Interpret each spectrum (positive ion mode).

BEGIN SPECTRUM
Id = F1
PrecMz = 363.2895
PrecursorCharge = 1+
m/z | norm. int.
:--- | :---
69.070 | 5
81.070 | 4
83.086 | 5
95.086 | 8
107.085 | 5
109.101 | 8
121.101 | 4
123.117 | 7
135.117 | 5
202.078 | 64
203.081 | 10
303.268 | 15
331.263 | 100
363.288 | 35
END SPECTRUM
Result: The ion is C23H39O3+. RT 11.3 min.
Fragment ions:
m/z 69.070 C5H9+
m/z 81.070 C6H9+
m/z 83.086 C6H11+
m/z 95.086 C7H11+
m/z 107.085 C8H11+
m/z 109.101 C8H13+
m/z 121.101 C9H13+
m/z 123.117 C9H15+
m/z 135.117 C10H15+
m/z 303.268 C21H35O+ loss of C2H4O2
m/z 331.263 C22H35O2+ loss of CH4O
m/z 363.288 C23H39O3+ (precursor)

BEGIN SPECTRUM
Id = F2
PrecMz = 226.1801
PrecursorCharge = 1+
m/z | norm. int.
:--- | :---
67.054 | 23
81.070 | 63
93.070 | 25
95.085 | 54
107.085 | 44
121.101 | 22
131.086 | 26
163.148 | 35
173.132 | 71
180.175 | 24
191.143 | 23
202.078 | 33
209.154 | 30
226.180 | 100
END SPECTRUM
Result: Level 3: related to the [M+H-H2O]+ ion of Brassylic acid, O=C(O)CCCCCCCCCCCC(=O)O, with +HN -O (-0.9840 Da). Ion formula C13H24NO2+. The formula is firmer than the structure. RT 11.4 min.
Fragment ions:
m/z 81.070 C6H9+
m/z 93.070 C7H9+
m/z 95.085 C7H11+
m/z 107.085 C8H11+
m/z 121.101 C9H13+
m/z 131.086 C10H11+ loss of C3H13NO2
m/z 163.148 C12H19+ loss of CH5NO2
m/z 173.132 C13H17+ loss of 2 H2O + NH3
m/z 180.175 C12H22N+ loss of CH2O2
m/z 191.143 C13H19O+ loss of H2O + NH3
m/z 209.154 C13H21O2+ loss of NH3
m/z 226.180 C13H24NO2+ (precursor)

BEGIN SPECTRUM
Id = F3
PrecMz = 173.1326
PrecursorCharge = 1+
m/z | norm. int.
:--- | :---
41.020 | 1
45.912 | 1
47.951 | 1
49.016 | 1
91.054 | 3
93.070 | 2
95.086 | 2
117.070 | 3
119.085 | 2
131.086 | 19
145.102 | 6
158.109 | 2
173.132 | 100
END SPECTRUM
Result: The ion is C13H17+. RT 11.4 min.
Fragment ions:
m/z 91.054 C7H7+ loss of C6H10
m/z 93.070 C7H9+ loss of C6H8
m/z 95.086 C7H11+ loss of C6H6
m/z 117.070 C9H9+ loss of C4H8
m/z 119.085 C9H11+ loss of C4H6
m/z 131.086 C10H11+ loss of C3H6
m/z 145.102 C11H13+ loss of C2H4
m/z 158.109 C12H14+•
m/z 173.132 C13H17+ (precursor)

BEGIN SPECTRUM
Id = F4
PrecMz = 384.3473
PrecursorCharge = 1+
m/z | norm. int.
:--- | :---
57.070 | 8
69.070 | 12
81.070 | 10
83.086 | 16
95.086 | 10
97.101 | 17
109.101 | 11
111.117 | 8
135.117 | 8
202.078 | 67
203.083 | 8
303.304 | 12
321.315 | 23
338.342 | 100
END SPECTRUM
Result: Ion C23H46NO3+, likely [M+H]+ of C23H45NO3; structure open. RT 11.5 min.
Fragment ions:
m/z 57.070 C4H9+
m/z 69.070 C5H9+
m/z 81.070 C6H9+
m/z 83.086 C6H11+
m/z 95.086 C7H11+
m/z 97.101 C7H13+
m/z 109.101 C8H13+
m/z 111.117 C8H15+
m/z 135.117 C10H15+
m/z 303.304 C22H39+ loss of CH7NO3
m/z 321.315 C22H41O+ loss of CH5NO2
m/z 338.342 C22H44NO+ loss of CH2O2

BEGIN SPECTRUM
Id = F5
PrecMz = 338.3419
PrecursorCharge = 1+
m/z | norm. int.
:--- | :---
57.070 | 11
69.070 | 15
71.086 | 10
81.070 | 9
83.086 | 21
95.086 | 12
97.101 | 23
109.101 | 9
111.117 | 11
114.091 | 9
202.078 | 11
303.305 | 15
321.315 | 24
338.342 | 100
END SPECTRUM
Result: Ion C22H44NO+, likely [M+H]+ of C22H43NO; structure open. Likely class: Fatty Acyls. RT 12.5 min.
Fragment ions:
m/z 57.070 C4H9+
m/z 69.070 C5H9+
m/z 71.086 C5H11+
m/z 81.070 C6H9+
m/z 83.086 C6H11+
m/z 95.086 C7H11+
m/z 97.101 C7H13+
m/z 109.101 C8H13+
m/z 111.117 C8H15+
m/z 114.091 C6H12NO+
m/z 303.305 C22H39+ loss of H2O + NH3
m/z 321.315 C22H41O+ loss of NH3
m/z 338.342 C22H44NO+ (precursor)

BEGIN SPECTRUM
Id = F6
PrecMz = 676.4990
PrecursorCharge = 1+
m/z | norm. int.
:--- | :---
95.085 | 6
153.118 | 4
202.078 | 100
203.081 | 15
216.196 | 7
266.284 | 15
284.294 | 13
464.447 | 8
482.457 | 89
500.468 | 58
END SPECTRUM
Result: Ion C36H70NO10+, likely [M+H]+ of C36H69NO10; structure open. RT 12.6 min.
Fragment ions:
m/z 95.085 C7H11+
m/z 216.196 C12H26NO2+
m/z 266.284 C18H36N+
m/z 284.294 C18H38NO+
m/z 464.447 C30H58NO2+
m/z 482.457 C30H60NO3+
m/z 500.468 C30H62NO4+
Candidates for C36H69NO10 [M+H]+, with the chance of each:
CCCCCCCCCCCCCCCC(O)C(COC1OC(C(=O)O)C(O)C(O)C1O)NC(=O)C(O)CCCCCCCCCC (in silico) (22%)
something else (78%)

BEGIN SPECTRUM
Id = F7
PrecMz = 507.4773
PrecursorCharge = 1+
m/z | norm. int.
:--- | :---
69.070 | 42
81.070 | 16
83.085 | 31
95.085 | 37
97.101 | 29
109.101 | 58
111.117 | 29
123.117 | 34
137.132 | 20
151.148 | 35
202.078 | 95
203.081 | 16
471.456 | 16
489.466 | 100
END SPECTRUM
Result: The ion is C33H63O3+. This ion alone may not settle the call. RT 12.9 min.
Fragment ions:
m/z 69.070 C5H9+
m/z 81.070 C6H9+
m/z 83.085 C6H11+
m/z 95.085 C7H11+
m/z 97.101 C7H13+
m/z 109.101 C8H13+
m/z 111.117 C8H15+
m/z 123.117 C9H15+
m/z 137.132 C10H17+
m/z 151.148 C11H19+
m/z 471.456 C33H59O+ loss of 2 H2O
m/z 489.466 C33H61O2+ loss of H2O

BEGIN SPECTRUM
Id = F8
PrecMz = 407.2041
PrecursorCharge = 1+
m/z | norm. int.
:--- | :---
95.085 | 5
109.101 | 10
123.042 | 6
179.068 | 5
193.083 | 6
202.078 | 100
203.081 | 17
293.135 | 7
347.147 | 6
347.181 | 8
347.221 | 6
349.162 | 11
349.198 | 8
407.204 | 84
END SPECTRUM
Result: The ion is C20H32NaO7+. This ion alone may not settle the call. RT 13.0 min.
Fragment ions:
m/z 95.085 C7H11+
m/z 109.101 C8H13+
m/z 123.042 C5H8NaO2+
m/z 179.068 C8H12NaO3+
m/z 193.083 C9H14NaO3+
m/z 293.135 C14H22NaO5+
m/z 347.147 C17H24NaO6+ loss of C3H8O
m/z 349.162 C17H26NaO6+ loss of C3H6O
m/z 349.198 C18H30NaO5+ loss of C2H2O2
m/z 407.204 C20H32NaO7+ (precursor)

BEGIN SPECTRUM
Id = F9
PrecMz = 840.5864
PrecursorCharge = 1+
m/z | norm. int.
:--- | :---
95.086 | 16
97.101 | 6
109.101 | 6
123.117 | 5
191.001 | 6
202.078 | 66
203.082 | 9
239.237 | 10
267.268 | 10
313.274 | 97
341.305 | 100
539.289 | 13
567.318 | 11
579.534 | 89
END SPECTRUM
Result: Head-group and chain ions give sulfoquinovosyldiacylglycerol: SQDG 16:0_18:0, C43H82O12S, [M+NH4]+. RT 13.5 min.
Fragment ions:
m/z 95.086 C7H11+
m/z 97.101 C7H13+
m/z 109.101 C8H13+
m/z 123.117 C9H15+
m/z 191.001 C6H7O5S+
m/z 239.237 C16H31O+
m/z 267.268 C18H35O+
m/z 313.274 C19H37O3+
m/z 341.305 C21H41O3+
m/z 539.289 C25H47O10S+
m/z 579.534 C37H71O4+

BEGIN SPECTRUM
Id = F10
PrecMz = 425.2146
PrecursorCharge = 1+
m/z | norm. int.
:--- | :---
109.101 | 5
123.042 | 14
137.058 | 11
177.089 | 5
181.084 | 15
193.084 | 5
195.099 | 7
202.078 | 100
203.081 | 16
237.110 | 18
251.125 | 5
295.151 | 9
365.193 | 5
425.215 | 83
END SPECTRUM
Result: Ion C20H34NaO8+, likely [M+Na]+ of C20H34O8; structure open. RT 13.7 min.
Fragment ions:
m/z 109.101 C8H13+
m/z 123.042 C5H8NaO2+
m/z 137.058 C6H10NaO2+
m/z 177.089 C9H14NaO2+
m/z 181.084 C8H14NaO3+
m/z 193.084 C9H14NaO3+
m/z 195.099 C9H16NaO3+
m/z 237.110 C11H18NaO4+
m/z 251.125 C12H20NaO4+
m/z 295.151 C14H24NaO5+
m/z 365.193 C18H30NaO6+ loss of C2H4O2
m/z 425.215 C20H34NaO8+ (precursor)

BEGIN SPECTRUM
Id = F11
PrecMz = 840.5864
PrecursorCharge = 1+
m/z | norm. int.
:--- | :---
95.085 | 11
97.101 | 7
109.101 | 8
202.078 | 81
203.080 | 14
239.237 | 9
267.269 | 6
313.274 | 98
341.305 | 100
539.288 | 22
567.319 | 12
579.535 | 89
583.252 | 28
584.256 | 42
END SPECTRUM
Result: Lipid: SQDG 16:0_18:0 (C43H82O12S, [M+NH4]+). RT 14.2 min.
Fragment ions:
m/z 95.085 C7H11+
m/z 97.101 C7H13+
m/z 109.101 C8H13+
m/z 239.237 C16H31O+
m/z 267.269 C18H35O+
m/z 313.274 C19H37O3+
m/z 341.305 C21H41O3+
m/z 539.288 C25H47O10S+
m/z 567.319 C27H51O10S+
m/z 579.535 C37H71O4+

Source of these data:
Listed for the study as a whole: Synechococcus, environmental samples
Mass spectrometer: Orbitrap Exploris 480
Method: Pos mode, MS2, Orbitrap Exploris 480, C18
Material: DOM extract with low algal extract (5 ug)
Project: DOM Interlab Ring Trial LCMS - Lab 26
